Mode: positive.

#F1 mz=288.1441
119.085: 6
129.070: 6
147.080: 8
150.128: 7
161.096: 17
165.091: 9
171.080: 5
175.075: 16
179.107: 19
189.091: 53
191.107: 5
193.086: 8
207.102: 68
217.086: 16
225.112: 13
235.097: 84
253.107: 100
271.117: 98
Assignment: C13H22NO6+; most likely C13H18O6 as [M+NH4]+. No structure assigned. Estimated probability 0.97. Elutes at 4.0 min.
Assigned peaks: 271.117 C13H19O6+ (NH3 lost); 253.107 C13H17O5+ (H2O + NH3 lost); 235.097 C13H15O4+ (2 H2O + NH3 lost); 225.112 C12H17O4+ (CH5NO2 lost); 217.086 C13H13O3+ (H9NO3 lost); 207.102 C12H15O3+ (CH7NO3 lost); 193.086 C11H13O3+ (C2H9NO3 lost); 191.107 C12H15O2+ (CH7NO4 lost); 189.091 C12H13O2+ (CH9NO4 lost); 179.107 C11H15O2+ (C2H7NO4 lost); 175.075 C11H11O2+ (C2H11NO4 lost); 171.080 C12H11O+ (CH11NO5 lost); 165.091 C10H13O2+ (C3H9NO4 lost); 161.096 C11H13O+ (C2H9NO5 lost); 150.128 C10H16N+ (C3H6O6 lost); 147.080 C10H11O+ (C3H11NO5 lost); 129.070 C10H9+ (C3H13NO6 lost); 119.085 C9H11+ (C4H11NO6 lost)

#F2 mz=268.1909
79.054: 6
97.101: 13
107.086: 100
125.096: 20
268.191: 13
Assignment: Ion formula C15H26NO3+; adduct and structure open. Estimated probability 1.00. Elutes at 4.1 min.
Assigned peaks: 268.191 C15H26NO3+ (precursor); 125.096 C8H13O+ (C7H13NO2 lost); 107.086 C8H11+ (C7H15NO3 lost); 97.101 C7H13+ (C8H13NO3 lost); 79.054 C6H7+ (C9H19NO3 lost)

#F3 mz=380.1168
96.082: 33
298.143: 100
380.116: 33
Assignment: No confident match or formula. Elutes at 3.8 min.

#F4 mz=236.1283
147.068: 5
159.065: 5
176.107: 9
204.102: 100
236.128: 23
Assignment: C13H18NO3+; most likely C13H17NO3 as [M+H]+. No structure assigned. Estimated probability 0.88. Elutes at 4.0 min.
Assigned peaks: 236.128 C13H18NO3+ (precursor); 204.102 C12H14NO2+ (CH4O lost); 176.107 C11H14NO+ (C2H4O2 lost)

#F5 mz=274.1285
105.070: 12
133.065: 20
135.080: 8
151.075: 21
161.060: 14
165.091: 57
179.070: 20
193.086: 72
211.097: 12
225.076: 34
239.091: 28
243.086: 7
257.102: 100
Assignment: C12H20NO6+; most likely C12H16O6 as [M+NH4]+. No structure assigned. Estimated probability 0.99. Elutes at 3.9 min.
Assigned peaks: 257.102 C12H17O6+ (NH3 lost); 243.086 C11H15O6+ (CH5N lost); 239.091 C12H15O5+ (H2O + NH3 lost); 225.076 C11H13O5+ (CH7NO lost); 211.097 C11H15O4+ (CH5NO2 lost); 193.086 C11H13O3+ (CH7NO3 lost); 179.070 C10H11O3+ (C2H9NO3 lost); 165.091 C10H13O2+ (C2H7NO4 lost); 161.060 C10H9O2+ (C2H11NO4 lost); 151.075 C9H11O2+ (C3H9NO4 lost); 135.080 C9H11O+ (C3H9NO5 lost); 133.065 C9H9O+ (C3H11NO5 lost); 105.070 C8H9+ (C4H11NO6 lost)

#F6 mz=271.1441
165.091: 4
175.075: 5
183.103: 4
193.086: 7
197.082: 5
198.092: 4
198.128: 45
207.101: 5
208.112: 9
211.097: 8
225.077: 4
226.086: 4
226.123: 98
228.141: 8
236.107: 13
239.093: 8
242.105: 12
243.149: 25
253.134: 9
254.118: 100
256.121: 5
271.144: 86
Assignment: C16H19N2O2+; most likely C16H18N2O2 as [M+H]+. No structure assigned. Estimated probability 0.88. Elutes at 3.9 min.
Assigned peaks: 271.144 C16H19N2O2+ (precursor); 254.118 C16H16NO2+ (NH3 lost); 253.134 C16H17N2O+ (H2O lost); 243.149 C15H19N2O+ (CO lost); 242.105 C14H14N2O2+•; 236.107 C16H14NO+ (H2O + NH3 lost); 226.123 C15H16NO+ (CH3NO lost); 226.086 C14H12NO2+ (C2H7N lost); 208.112 C15H14N+ (CH5NO2 lost); 198.128 C14H16N+ (C2H3NO2 lost); 198.092 C13H12NO+ (C3H7NO lost); 175.075 C11H11O2+ (C5H8N2 lost); 165.091 C10H13O2+ (C6H6N2 lost)

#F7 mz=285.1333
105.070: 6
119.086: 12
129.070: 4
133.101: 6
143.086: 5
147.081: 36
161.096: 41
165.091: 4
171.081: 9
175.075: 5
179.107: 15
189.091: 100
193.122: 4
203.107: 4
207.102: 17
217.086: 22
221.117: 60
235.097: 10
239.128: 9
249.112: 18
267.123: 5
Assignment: Ion formula C14H21O6+; adduct and structure open. Estimated probability 1.00. Elutes at 4.0 min.
Assigned peaks: 267.123 C14H19O5+ (H2O lost); 249.112 C14H17O4+ (2 H2O lost); 239.128 C13H19O4+ (CH2O2 lost); 235.097 C13H15O4+ (CH6O2 lost); 221.117 C13H17O3+ (CH2O2 + H2O lost); 217.086 C13H13O3+ (CH8O3 lost); 207.102 C12H15O3+ (C2H6O3 lost); 203.107 C13H15O2+ (CH6O4 lost); 193.122 C12H17O2+ (C2H4O4 lost); 189.091 C12H13O2+ (C2H8O4 lost); 179.107 C11H15O2+ (C3H6O4 lost); 175.075 C11H11O2+ (C3H10O4 lost); 171.081 C12H11O+ (C2H10O5 lost); 165.091 C10H13O2+ (C4H8O4 lost); 161.096 C11H13O+ (C3H8O5 lost); 147.081 C10H11O+ (C4H10O5 lost); 143.086 C11H11+ (C3H10O6 lost); 133.101 C10H13+ (C4H8O6 lost); 129.070 C10H9+ (C4H12O6 lost); 119.086 C9H11+ (C5H10O6 lost); 105.070 C8H9+ (C6H12O6 lost)

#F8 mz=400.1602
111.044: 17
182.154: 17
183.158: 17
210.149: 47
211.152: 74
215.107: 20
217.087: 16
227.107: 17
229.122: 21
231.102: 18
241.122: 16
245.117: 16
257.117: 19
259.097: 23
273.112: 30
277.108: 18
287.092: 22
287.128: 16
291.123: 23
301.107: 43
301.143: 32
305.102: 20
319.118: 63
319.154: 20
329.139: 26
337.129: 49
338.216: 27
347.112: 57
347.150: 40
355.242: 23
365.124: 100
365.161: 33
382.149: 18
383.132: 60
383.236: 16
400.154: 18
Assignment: Ion formula C18H26NO9+; adduct and structure open. Estimated probability 1.00. Elutes at 4.0 min.
Assigned peaks: 382.149 C18H24NO8+ (H2O lost); 365.124 C18H21O8+ (H2O + NH3 lost); 347.112 C18H19O7+ (2 H2O + NH3 lost); 337.129 C17H21O7+ (CH5NO2 lost); 319.118 C17H19O6+ (CH7NO3 lost); 305.102 C16H17O6+ (C2H9NO3 lost); 301.107 C17H17O5+ (CH9NO4 lost); 291.123 C16H19O5+ (C2H7NO4 lost); 287.128 C17H19O4+ (CH7NO5 lost); 287.092 C16H15O5+ (C2H11NO4 lost); 277.108 C15H17O5+ (C3H9NO4 lost); 273.112 C16H17O4+ (C2H9NO5 lost); 259.097 C15H15O4+ (C3H11NO5 lost); 257.117 C16H17O3+ (C2H9NO6 lost); 245.117 C15H17O3+ (C3H9NO6 lost); 241.122 C16H17O2+ (C2H9NO7 lost); 231.102 C14H15O3+ (C4H11NO6 lost); 229.122 C15H17O2+ (C3H9NO7 lost); 227.107 C15H15O2+ (C3H11NO7 lost); 217.087 C13H13O3+ (C5H13NO6 lost); 215.107 C14H15O2+ (C4H11NO7 lost); 210.149 C12H20NO2+ (C6H6O7 lost); 182.154 C11H20NO+; 111.044 C6H7O2+

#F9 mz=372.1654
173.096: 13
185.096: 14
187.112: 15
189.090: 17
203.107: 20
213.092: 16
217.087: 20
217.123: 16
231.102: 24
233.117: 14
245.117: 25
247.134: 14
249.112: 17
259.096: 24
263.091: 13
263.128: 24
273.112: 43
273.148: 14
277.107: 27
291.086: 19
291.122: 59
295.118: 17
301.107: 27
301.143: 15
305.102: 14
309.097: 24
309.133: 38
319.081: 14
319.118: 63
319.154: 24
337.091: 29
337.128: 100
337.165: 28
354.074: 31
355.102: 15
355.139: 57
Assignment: C17H26NO8+; most likely C17H22O8 as [M+NH4]+. No structure assigned. Estimated probability 0.95. Elutes at 4.0 min.
Assigned peaks: 355.139 C17H23O8+ (NH3 lost); 337.128 C17H21O7+ (H2O + NH3 lost); 319.118 C17H19O6+ (2 H2O + NH3 lost); 309.133 C16H21O6+ (CH5NO2 lost); 309.097 C15H17O7+ (C2H9NO lost); 305.102 C16H17O6+ (CH9NO2 lost); 301.107 C17H17O5+ (H9NO3 lost); 295.118 C15H19O6+ (C2H7NO2 lost); 291.122 C16H19O5+ (CH7NO3 lost); 291.086 C15H15O6+ (C2H11NO2 lost); 277.107 C15H17O5+ (C2H9NO3 lost); 273.112 C16H17O4+ (CH9NO4 lost); 263.128 C15H19O4+ (C2H7NO4 lost); 263.091 C14H15O5+ (C3H11NO3 lost); 259.096 C15H15O4+ (C2H11NO4 lost); 249.112 C14H17O4+ (C3H9NO4 lost); 247.134 C15H19O3+ (C2H7NO5 lost); 245.117 C15H17O3+ (C2H9NO5 lost); 233.117 C14H17O3+ (C3H9NO5 lost); 231.102 C14H15O3+ (C3H11NO5 lost); 217.123 C14H17O2+ (C3H9NO6 lost); 213.092 C14H13O2+ (C3H13NO6 lost); 203.107 C13H15O2+ (C4H11NO6 lost); 189.090 C12H13O2+ (C5H13NO6 lost); 187.112 C13H15O+ (C4H11NO7 lost); 185.096 C13H13O+ (C4H13NO7 lost); 173.096 C12H13O+ (C5H13NO7 lost)

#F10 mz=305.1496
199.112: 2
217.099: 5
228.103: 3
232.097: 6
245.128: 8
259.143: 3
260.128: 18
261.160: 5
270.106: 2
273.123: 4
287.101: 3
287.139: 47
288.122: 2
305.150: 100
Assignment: C16H21N2O4+; most likely C16H20N2O4 as [M+H]+. No structure assigned. Estimated probability 0.77. Elutes at 4.1 min.
Assigned peaks: 305.150 C16H21N2O4+ (precursor); 288.122 C16H18NO4+ (NH3 lost); 287.139 C16H19N2O3+ (H2O lost); 273.123 C15H17N2O3+ (CH4O lost); 261.160 C15H21N2O2+ (CO2 lost); 260.128 C15H18NO3+ (CH3NO lost); 245.128 C14H17N2O2+ (C2H4O2 lost); 232.097 C13H14NO3+ (C3H7NO lost); 228.103 C14H14NO2+ (C2H7NO2 lost); 199.112 C14H15O+ (C2H6N2O3 lost)

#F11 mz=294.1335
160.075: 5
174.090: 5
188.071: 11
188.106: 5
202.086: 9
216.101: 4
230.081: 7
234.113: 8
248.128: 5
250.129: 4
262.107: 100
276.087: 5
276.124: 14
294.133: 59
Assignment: C15H20NO5+; most likely C15H19NO5 as [M+H]+. No structure assigned. Estimated probability 0.89. Elutes at 3.9 min.
Assigned peaks: 294.133 C15H20NO5+ (precursor); 276.124 C15H18NO4+ (H2O lost); 262.107 C14H16NO4+ (CH4O lost); 248.128 C14H18NO3+ (CH2O2 lost); 234.113 C13H16NO3+ (C2H4O2 lost); 230.081 C13H12NO3+ (C2H8O2 lost); 202.086 C12H12NO2+ (C3H8O3 lost); 188.106 C12H14NO+ (C3H6O4 lost); 188.071 C11H10NO2+ (C4H10O3 lost); 160.075 C10H10NO+ (C5H10O4 lost)

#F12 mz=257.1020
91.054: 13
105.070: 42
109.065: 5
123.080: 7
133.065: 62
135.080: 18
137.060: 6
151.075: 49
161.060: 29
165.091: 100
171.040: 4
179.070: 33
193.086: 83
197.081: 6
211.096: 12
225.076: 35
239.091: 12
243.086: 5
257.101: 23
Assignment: Ion formula C12H17O6+; adduct and structure open. Estimated probability 1.00. Elutes at 3.9 min.
Assigned peaks: 257.101 C12H17O6+ (precursor); 243.086 C11H15O6+ (CH2 lost); 239.091 C12H15O5+ (H2O lost); 225.076 C11H13O5+ (CH4O lost); 211.096 C11H15O4+ (CH2O2 lost); 197.081 C10H13O4+ (C2H4O2 lost); 193.086 C11H13O3+ (CH2O2 + H2O lost); 179.070 C10H11O3+ (C2H6O3 lost); 165.091 C10H13O2+ (C2H4O4 lost); 161.060 C10H9O2+ (C2H8O4 lost); 151.075 C9H11O2+ (C3H6O4 lost); 137.060 C8H9O2+ (C4H8O4 lost); 135.080 C9H11O+ (C3H6O5 lost); 133.065 C9H9O+ (C3H8O5 lost); 123.080 C8H11O+ (C4H6O5 lost); 109.065 C7H9O+ (C5H8O5 lost); 105.070 C8H9+ (C4H8O6 lost); 91.054 C7H7+ (C5H10O6 lost)

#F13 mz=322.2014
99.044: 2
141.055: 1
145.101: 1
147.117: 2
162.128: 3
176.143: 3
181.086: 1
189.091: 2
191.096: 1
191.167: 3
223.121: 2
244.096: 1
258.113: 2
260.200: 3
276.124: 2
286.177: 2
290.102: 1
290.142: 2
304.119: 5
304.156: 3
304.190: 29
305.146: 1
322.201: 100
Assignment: Ion formula C18H28NO4+; adduct and structure open. Estimated probability 0.99. Elutes at 4.0 min.
Assigned peaks: 322.201 C18H28NO4+ (precursor); 304.190 C18H26NO3+ (H2O lost); 260.200 C17H26NO+ (CH2O3 lost); 191.167 C13H21N+•; 189.091 C12H13O2+ (C6H15NO2 lost); 181.086 C10H13O3+ (C8H15NO lost); 176.143 C12H18N+ (C6H10O4 lost); 162.128 C11H16N+ (C7H12O4 lost); 147.117 C11H15+ (C7H13NO4 lost); 145.101 C11H13+ (C7H15NO4 lost); 141.055 C7H9O3+ (C11H19NO lost); 99.044 C5H7O2+

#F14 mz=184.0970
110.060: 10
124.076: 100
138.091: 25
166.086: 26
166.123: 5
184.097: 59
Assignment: Ion formula C9H14NO3+; adduct and structure open. Estimated probability 1.00. Elutes at 4.0 min.
Assigned peaks: 184.097 C9H14NO3+ (precursor); 166.086 C9H12NO2+ (H2O lost); 138.091 C8H12NO+ (CH2O2 lost); 124.076 C7H10NO+ (C2H4O2 lost); 110.060 C6H8NO+ (C3H6O2 lost)

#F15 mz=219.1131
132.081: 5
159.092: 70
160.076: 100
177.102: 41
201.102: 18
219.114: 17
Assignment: C12H15N2O2+; most likely C12H14N2O2 as [M+H]+. No structure assigned. Class: Indoles and derivatives. Estimated probability 1.00. Elutes at 3.9 min.
Possible structures for C12H14N2O2 [M+H]+ (probability): N-Acetylserotonin, CC(=O)NCCc1c[nH]c2ccc(O)cc12, p=11%; 3a-acetoxyl-1,2,3,3a,8,8a-hexahydropyrrolo-[2,3-b]indol, CC(=O)OC12CCNC1Nc1ccccc12, p=3%; not listed, p=86%
Assigned peaks: 219.114 C12H15N2O2+ (precursor); 201.102 C12H13N2O+ (H2O lost); 177.102 C10H13N2O+ (C2H2O lost); 160.076 C10H10NO+ (C2H5NO lost); 159.092 C10H11N2+ (C2H4O2 lost); 132.081 C9H10N+ (C3H5NO2 lost)

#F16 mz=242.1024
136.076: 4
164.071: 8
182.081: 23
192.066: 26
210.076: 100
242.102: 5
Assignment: C11H16NO5+; most likely C11H15NO5 as [M+H]+. No structure assigned. Estimated probability 0.89. Elutes at 3.8 min.
Assigned peaks: 242.102 C11H16NO5+ (precursor); 210.076 C10H12NO4+ (CH4O lost); 192.066 C10H10NO3+ (CH6O2 lost); 182.081 C9H12NO3+ (C2H4O2 lost); 164.071 C9H10NO2+ (C2H6O3 lost); 136.076 C8H10NO+ (C3H6O4 lost)

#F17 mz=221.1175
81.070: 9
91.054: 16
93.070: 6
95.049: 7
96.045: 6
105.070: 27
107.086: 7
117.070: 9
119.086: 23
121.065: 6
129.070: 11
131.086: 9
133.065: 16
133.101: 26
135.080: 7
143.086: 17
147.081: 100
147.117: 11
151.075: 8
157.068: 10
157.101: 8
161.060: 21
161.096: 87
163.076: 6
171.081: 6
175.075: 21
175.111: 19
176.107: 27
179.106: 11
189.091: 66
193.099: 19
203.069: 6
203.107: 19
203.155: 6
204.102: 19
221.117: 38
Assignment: Ion formula C13H17O3+; adduct and structure open. Estimated probability 1.00. Elutes at 4.0 min.
Assigned peaks: 221.117 C13H17O3+ (precursor); 203.107 C13H15O2+ (H2O lost); 189.091 C12H13O2+ (CH4O lost); 179.106 C11H15O2+ (C2H2O lost); 175.111 C12H15O+ (CH2O2 lost); 175.075 C11H11O2+ (C2H6O lost); 171.081 C12H11O+ (CH6O2 lost); 163.076 C10H11O2+ (C3H6O lost); 161.096 C11H13O+ (C2H4O2 lost); 161.060 C10H9O2+ (C3H8O lost); 157.101 C12H13+ (CH2O2 + H2O lost); 151.075 C9H11O2+ (C4H6O lost); 147.117 C11H15+ (C2H2O3 lost); 147.081 C10H11O+ (C3H6O2 lost); 143.086 C11H11+ (C2H6O3 lost); 135.080 C9H11O+ (C4H6O2 lost); 133.101 C10H13+ (C3H4O3 lost); 133.065 C9H9O+ (C4H8O2 lost); 131.086 C10H11+ (C3H6O3 lost); 129.070 C10H9+ (C3H8O3 lost); 121.065 C8H9O+ (C5H8O2 lost); 119.086 C9H11+ (C4H6O3 lost); 117.070 C9H9+ (C4H8O3 lost); 107.086 C8H11+ (C5H6O3 lost); 105.070 C8H9+ (C5H8O3 lost); 95.049 C6H7O+ (C7H10O2 lost); 93.070 C7H9+ (C6H8O3 lost); 91.054 C7H7+ (C6H10O3 lost); 81.070 C6H9+ (C7H8O3 lost)

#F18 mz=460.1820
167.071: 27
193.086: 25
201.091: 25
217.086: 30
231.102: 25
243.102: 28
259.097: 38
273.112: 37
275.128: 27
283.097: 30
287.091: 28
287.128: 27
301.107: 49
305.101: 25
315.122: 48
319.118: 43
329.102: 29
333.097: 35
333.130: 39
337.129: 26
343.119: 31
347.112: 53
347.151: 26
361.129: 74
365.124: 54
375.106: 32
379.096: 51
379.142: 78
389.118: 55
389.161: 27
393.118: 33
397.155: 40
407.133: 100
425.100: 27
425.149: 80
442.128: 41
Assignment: C20H30NO11+; most likely C20H26O11 as [M+NH4]+. No structure assigned. Estimated probability 0.93. Elutes at 4.1 min.
Assigned peaks: 407.133 C20H23O9+ (2 H2O + NH3 lost); 393.118 C19H21O9+ (CH9NO2 lost); 375.106 C19H19O8+ (CH11NO3 lost); 365.124 C18H21O8+ (C2H9NO3 lost); 361.129 C19H21O7+ (CH9NO4 lost); 347.112 C18H19O7+ (C2H11NO4 lost); 343.119 C19H19O6+ (CH11NO5 lost); 337.129 C17H21O7+ (C3H9NO4 lost); 333.097 C17H17O7+ (C3H13NO4 lost); 329.102 C18H17O6+ (C2H13NO5 lost); 319.118 C17H19O6+ (C3H11NO5 lost); 315.122 C18H19O5+ (C2H11NO6 lost); 301.107 C17H17O5+ (C3H13NO6 lost); 287.128 C17H19O4+ (C3H11NO7 lost); 283.097 C17H15O4+ (C3H15NO7 lost); 275.128 C16H19O4+ (C4H11NO7 lost); 243.102 C15H15O3+; 231.102 C14H15O3+; 217.086 C13H13O3+; 201.091 C13H13O2+; 193.086 C11H13O3+; 167.071 C9H11O3+

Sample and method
Source given for the study: environmental samples
Mass spectrometer: Q Exactive
Method: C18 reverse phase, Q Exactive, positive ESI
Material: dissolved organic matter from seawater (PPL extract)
Extract: solid phase extraction (PPL), methanol
Study: Lab ETNP 2017 and 2018
MassIVE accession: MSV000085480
